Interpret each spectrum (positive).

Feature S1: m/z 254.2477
254.2477 / 100 (C16H32NO+ precursor), 237.2213 / 24 (C16H29O+), 219.2107 / 24 (C16H27+), 163.1481 / 4, 156.1380 / 2 (C9H18NO+), 149.1324 / 5, 142.1226 / 3 (C8H16NO+), 137.1326 / 2 (C10H17+), 135.1167 / 5 (C10H15+), 128.1068 / 5 (C7H14NO+), 123.1168 / 3 (C9H15+), 121.1011 / 3 (C9H13+), 114.0912 / 5 (C6H12NO+), 111.1166 / 3 (C8H15+), 109.1009 / 3 (C8H13+), 100.0755 / 2 (C5H10NO+), 97.1009 / 4 (C7H13+), 95.0852 / 3 (C7H11+)
Annotation: Ion C16H32NO+, likely [M+H]+ of C16H31NO; structure open. (p = 0.91). Retention 42.3 min.

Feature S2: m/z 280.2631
280.2632 / 100 (C18H34NO+ precursor), 263.2369 / 64 (C18H31O+), 245.2264 / 40 (C18H29+), 184.1694 / 4 (C11H22NO+), 179.1792 / 4 (C13H23+), 170.1536 / 4 (C10H20NO+), 165.1635 / 6 (C12H21+), 163.1482 / 4 (C12H19+), 161.1325 / 3, 151.1480 / 4 (C11H19+), 149.1322 / 5 (C11H17+), 147.1169 / 3 (C11H15+), 137.1323 / 3 (C10H17+), 135.1169 / 4 (C10H15+), 128.1068 / 5 (C7H14NO+), 123.1164 / 5 (C9H15+), 109.1010 / 6 (C8H13+), 95.0852 / 7 (C7H11+)
Annotation: The ion is C18H34NO+. Class: Fatty Acyls. (p = 1.00). Retention 42.8 min.

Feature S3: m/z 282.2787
282.2793 / 100 (C18H36NO+ precursor), 265.2526 / 31 (C18H33O+), 247.2422 / 35 (C18H31+), 163.1481 / 7, 156.1384 / 5 (C9H18NO+), 149.1325 / 10 (C11H17+), 142.1228 / 6 (C8H16NO+), 135.1170 / 12 (C10H15+), 128.1070 / 8 (C7H14NO+), 125.0961 / 5 (C8H13O+), 123.1169 / 5 (C9H15+), 121.1012 / 7 (C9H13+), 114.0913 / 10 (C6H12NO+), 111.1167 / 10 (C8H15+), 109.1011 / 7 (C8H13+), 100.0755 / 6 (C5H10NO+), 97.1009 / 12 (C7H13+), 95.0853 / 9 (C7H11+)
Annotation: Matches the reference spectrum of FA 18:1 amide: C18H35NO, ion [M+H]+. Retention 42.9 min.

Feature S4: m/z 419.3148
232.9460 / 5, 163.8304 / 5, 150.9543 / 4, 149.0598 / 58 (C9H9O2+), 149.0232 / 100 (C8H5O3+), 130.0012 / 4, 128.9537 / 16, 123.1176 / 7 (C9H15+), 123.0806 / 5 (C8H11O+), 109.1009 / 6 (C8H13+), 101.9476 / 4, 101.8946 / 5, 95.0848 / 6 (C7H11+), 95.0491 / 6 (C6H7O+)
Annotation: Ion C26H43O4+, likely [M+H]+ of C26H42O4; structure open. (p = 0.95). Retention 43.0 min.
Structure candidates for C26H42O4 [M+H]+, most likely first: Diisononyl phthalate, CC(C)CCCCCCOC(=O)c1ccccc1C(=O)OCCCCCCC(C)C: 24% | 2-(16-methylheptadecoxycarbonyl)benzoic acid, CC(C)CCCCCCCCCCCCCCCOC(=O)c1ccccc1C(=O)O: 7% | 2-octadecoxycarbonylbenzoic acid, CCCCCCCCCCCCCCCCCCOC(=O)c1ccccc1C(=O)O: 6% | Octyl decyl phthalate, CCCCCCCCCCOC(=O)c1ccccc1C(=O)OCCCCCCCC: 4% | bis(2,3-dimethylheptan-2-yl) benzene-1,2-dicarboxylate, CCCCC(C)C(C)(C)OC(=O)c1ccccc1C(=O)OC(C)(C)C(C)CCCC: 3% | not listed: 56%

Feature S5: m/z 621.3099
621.3095 / 100 (C33H51O7P2+ precursor), 565.2487 / 6 (C29H43O7P2+), 509.1852 / 68 (C25H35O7P2+), 453.1221 / 31 (C21H27O7P2+), 433.1537 / 26 (C19H31O7P2+), 397.0609 / 3 (C17H19O7P2+), 335.1768 / 22 (C19H28O3P+), 297.1249 / 3 (C15H22O4P+), 279.1144 / 35 (C15H20O3P+), 271.2055 / 38 (C19H27O+), 243.1742 / 5 (C17H23O+), 241.1943 / 3 (C18H25+), 223.0518 / 27 (C11H12O3P+), 215.1430 / 22 (C15H19O+), 213.1641 / 8 (C16H21+), 193.0409 / 4, 159.0804 / 5 (C11H11O+), 147.1170 / 3 (C11H15+)
Annotation: Ion C33H51O7P2+, likely [M+H]+ of C33H50O7P2; structure open. Class: Benzene and substituted derivatives. (p = 0.96). Retention 43.1 min.
Structure candidates for C33H50O7P2 [M+H]+, most likely first: CC(C)(C)c1ccc(OP2OCC3(CO2)COP(=O)(Oc2ccc(C(C)(C)C)cc2C(C)(C)C)OC3)c(C(C)(C)C)c1: 30% | CC(C)(C)c1ccc(OP2(=O)OCC3(CO2)COP(=O)(c2ccc(C(C)(C)C)cc2C(C)(C)C)OC3)c(C(C)(C)C)c1 (in silico): 4% | not listed: 66%

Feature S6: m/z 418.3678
418.3679 / 100 (C27H48NO2+ precursor), 150.0628 / 1, 149.0597 / 13 (C9H9O2+), 128.9538 / 1, 95.0486 / 1 (C6H7O+)
Annotation: The ion is C27H48NO2+. (p = 0.99). Retention 43.2 min.

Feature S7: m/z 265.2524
265.2523 / 100 (C18H33O+ precursor), 247.2421 / 17 (C18H31+), 223.9781 / 11, 222.9767 / 15, 177.1635 / 2 (C13H21+), 163.1477 / 3 (C12H19+), 151.1481 / 2 (C11H19+), 149.1326 / 4 (C11H17+), 137.1325 / 2 (C10H17+), 135.1168 / 4 (C10H15+), 123.1167 / 3 (C9H15+), 121.1010 / 4 (C9H13+), 111.1165 / 5 (C8H15+), 111.0802 / 3 (C7H11O+), 109.1012 / 4 (C8H13+), 97.1009 / 7 (C7H13+), 97.0648 / 2 (C6H9O+), 95.0853 / 6 (C7H11+)
Annotation: The ion is C18H33O+. (p = 1.00). Retention 43.3 min.

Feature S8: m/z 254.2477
254.2477 / 100 (C16H32NO+ precursor), 237.2214 / 26 (C16H29O+), 219.2108 / 31 (C16H27+), 163.1483 / 5, 156.1384 / 3 (C9H18NO+), 149.1323 / 7, 142.1225 / 4 (C8H16NO+), 139.1120 / 3 (C9H15O+), 135.1168 / 8 (C10H15+), 128.1069 / 5 (C7H14NO+), 123.1168 / 4 (C9H15+), 121.1011 / 5 (C9H13+), 114.0912 / 7 (C6H12NO+), 111.1166 / 4 (C8H15+), 109.1010 / 4 (C8H13+), 100.0756 / 3 (C5H10NO+), 97.1009 / 7 (C7H13+), 95.0853 / 5 (C7H11+)
Annotation: Ion C16H32NO+, likely [M+H]+ of C16H31NO; structure open. (p = 0.91). Retention 43.3 min.

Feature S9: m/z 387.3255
387.3242 / 14 (C26H43O2+ precursor), 267.2677 / 14 (C18H35O+), 249.2572 / 7 (C18H33+), 201.1263 / 3, 179.1788 / 2, 165.1641 / 3, 151.1479 / 7 (C11H19+), 137.1324 / 20 (C10H17+), 125.1329 / 4 (C9H17+), 123.1167 / 42 (C9H15+), 121.0646 / 17 (C8H9O+), 111.1167 / 27 (C8H15+), 109.1010 / 69 (C8H13+), 105.0697 / 48 (C8H9+), 103.0539 / 4 (C8H7+), 97.1009 / 46 (C7H13+), 95.0852 / 100 (C7H11+)
Annotation: The ion is C26H43O2+. (p = 0.99). Retention 43.8 min.

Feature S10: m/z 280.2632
280.2632 / 100 (C18H34NO+ precursor), 263.2369 / 61 (C18H31O+), 245.2263 / 39 (C18H29+), 179.1794 / 5 (C13H23+), 175.1480 / 4, 165.1638 / 6 (C12H21+), 163.1481 / 4 (C12H19+), 151.1482 / 4 (C11H19+), 149.1324 / 5 (C11H17+), 147.1165 / 3 (C11H15+), 142.1227 / 4 (C8H16NO+), 137.1324 / 4 (C10H17+), 135.1168 / 4 (C10H15+), 128.1068 / 4 (C7H14NO+), 123.1168 / 5 (C9H15+), 121.1011 / 4 (C9H13+), 109.1008 / 6 (C8H13+), 95.0852 / 6 (C7H11+)
Annotation: The ion is C18H34NO+. Class: Fatty Acyls. (p = 1.00). Retention 43.8 min.

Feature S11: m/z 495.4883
495.4886 / 48 (C31H63N2O2+ precursor), 478.4615 / 27 (C31H60NO2+), 477.4781 / 100 (C31H61N2O+), 460.4520 / 5 (C31H58NO+), 434.4721 / 3, 183.1495 / 2, 152.1071 / 2, 142.1227 / 3, 124.1121 / 3
Annotation: Ion C31H63N2O2+, likely [M+H]+ of C31H62N2O2; structure open. (p = 0.92). Retention 44.4 min.

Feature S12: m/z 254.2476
254.2476 / 100 (C16H32NO+ precursor), 237.2214 / 36 (C16H29O+), 219.2108 / 50 (C16H27+), 163.1481 / 14, 149.1323 / 16, 142.1227 / 7 (C8H16NO+), 139.1116 / 8 (C9H15O+), 135.1169 / 20 (C10H15+), 128.1068 / 12 (C7H14NO+), 125.0960 / 8 (C8H13O+), 121.1010 / 11 (C9H13+), 114.0912 / 16 (C6H12NO+), 111.1166 / 10 (C8H15+), 111.0803 / 9 (C7H11O+), 109.1010 / 10 (C8H13+), 100.0753 / 13 (C5H10NO+), 97.1009 / 18 (C7H13+), 95.0852 / 10 (C7H11+)
Annotation: Ion C16H32NO+, likely [M+H]+ of C16H31NO; structure open. (p = 0.91). Retention 44.4 min.

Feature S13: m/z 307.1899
244.8315 / 3, 176.1709 / 2, 164.9212 / 5, 164.1196 / 3, 149.0231 / 100 (C8H5O3+), 109.1013 / 3, 107.0846 / 3
Annotation: The ion is C18H27O4+. (p = 1.00). Retention 44.6 min.

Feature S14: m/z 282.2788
282.2792 / 100 (C18H36NO+ precursor), 265.2525 / 33 (C18H33O+), 247.2422 / 37 (C18H31+), 177.1638 / 5, 163.1482 / 7, 156.1382 / 5 (C9H18NO+), 149.1325 / 10 (C11H17+), 142.1226 / 7 (C8H16NO+), 135.1169 / 12 (C10H15+), 128.1070 / 9 (C7H14NO+), 121.1011 / 7 (C9H13+), 114.0912 / 10 (C6H12NO+), 111.1167 / 10 (C8H15+), 111.0803 / 5 (C7H11O+), 109.1010 / 8 (C8H13+), 100.0755 / 6 (C5H10NO+), 97.1009 / 14 (C7H13+), 95.0853 / 9 (C7H11+)
Annotation: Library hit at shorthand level: FA 18:1 amide | C18H35NO | [M+H]+. Double-bond position and branching are not determined. Retention 45.1 min.

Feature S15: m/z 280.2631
280.2632 / 100 (C18H34NO+ precursor), 263.2369 / 61 (C18H31O+), 245.2263 / 36 (C18H29+), 184.1697 / 4 (C11H22NO+), 179.1795 / 4 (C13H23+), 175.1481 / 3, 170.1540 / 3 (C10H20NO+), 165.1639 / 5 (C12H21+), 163.1484 / 4 (C12H19+), 161.1324 / 4, 149.1324 / 4 (C11H17+), 142.1224 / 4 (C8H16NO+), 135.1169 / 4 (C10H15+), 128.1069 / 4 (C7H14NO+), 123.1166 / 5 (C9H15+), 114.0912 / 4 (C6H12NO+), 109.1010 / 6 (C8H13+), 95.0853 / 6 (C7H11+)
Annotation: The ion is C18H34NO+. (p = 1.00). Retention 45.1 min.

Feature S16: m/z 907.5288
647.4998 / 14, 625.5181 / 13, 339.2887 / 6 (C21H39O3+), 283.0188 / 100 (C6H13NaO9P+), 265.0086 / 4, 203.0525 / 3
Annotation: Ion C47H81NaO13P+, likely [M+Na]+ of C47H81O13P; structure open. (p = 0.98). Retention 45.2 min.

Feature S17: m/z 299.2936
187.1691 / 10 (C11H23O2+), 153.1272 / 16 (C10H17O+), 149.1327 / 23 (C11H17+), 145.1231 / 10 (C8H17O2+), 139.1120 / 24 (C9H15O+), 135.1172 / 28 (C10H15+), 131.1072 / 17 (C7H15O2+), 125.0963 / 16 (C8H13O+), 121.1012 / 34 (C9H13+), 117.0910 / 31 (C6H13O2+), 111.0800 / 17 (C7H11O+), 109.1009 / 27 (C8H13+), 107.0855 / 23 (C8H11+), 103.0752 / 100 (C5H11O2+), 97.1009 / 42 (C7H13+), 97.0646 / 18 (C6H9O+), 95.0852 / 51 (C7H11+), 93.0694 / 10 (C7H9+)
Annotation: The ion is C19H39O2+. Class: Fatty Acyls. (p = 1.00). Retention 45.3 min.

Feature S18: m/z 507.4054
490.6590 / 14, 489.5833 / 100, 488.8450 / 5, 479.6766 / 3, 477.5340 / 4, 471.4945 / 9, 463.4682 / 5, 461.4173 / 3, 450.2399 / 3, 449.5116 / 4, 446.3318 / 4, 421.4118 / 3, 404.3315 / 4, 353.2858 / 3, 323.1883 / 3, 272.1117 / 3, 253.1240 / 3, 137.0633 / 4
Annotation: Not annotated. Retention 45.9 min.

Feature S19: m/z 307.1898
149.0233 / 100 (C8H5O3+)
Annotation: The ion is C18H27O4+. (p = 1.00). Retention 46.2 min.

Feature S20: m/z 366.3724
366.3728 / 100 (C24H48NO+ precursor), 349.3464 / 43 (C24H45O+), 331.3358 / 47 (C24H43+), 177.1638 / 10 (C13H21+), 163.1480 / 15 (C12H19+), 156.1382 / 11 (C9H18NO+), 149.1324 / 21 (C11H17+), 142.1226 / 12 (C8H16NO+), 135.1168 / 23 (C10H15+), 128.1069 / 19 (C7H14NO+), 123.1167 / 12 (C9H15+), 121.1011 / 17 (C9H13+), 114.0912 / 20 (C6H12NO+), 111.1167 / 23 (C8H15+), 109.1010 / 18 (C8H13+), 100.0754 / 11 (C5H10NO+), 97.1009 / 32 (C7H13+), 95.0852 / 21 (C7H11+)
Annotation: Ion C24H48NO+, likely [M+H]+ of C24H47NO; structure open. (p = 0.98). Retention 46.6 min.

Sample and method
Species: Homo sapiens
Acquired on: LTQ Orbitrap Velos
Preparation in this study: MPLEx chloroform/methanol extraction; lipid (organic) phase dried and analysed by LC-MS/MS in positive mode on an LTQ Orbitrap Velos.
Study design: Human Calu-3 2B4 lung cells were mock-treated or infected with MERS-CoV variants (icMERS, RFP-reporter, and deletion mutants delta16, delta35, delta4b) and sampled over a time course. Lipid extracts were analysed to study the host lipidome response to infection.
Treatment: MERS-CoV delta35 mutant infection
Material: Calu-3 2B4 cells
Method: lipidomics, positive mode
Time: 18 hours
Study: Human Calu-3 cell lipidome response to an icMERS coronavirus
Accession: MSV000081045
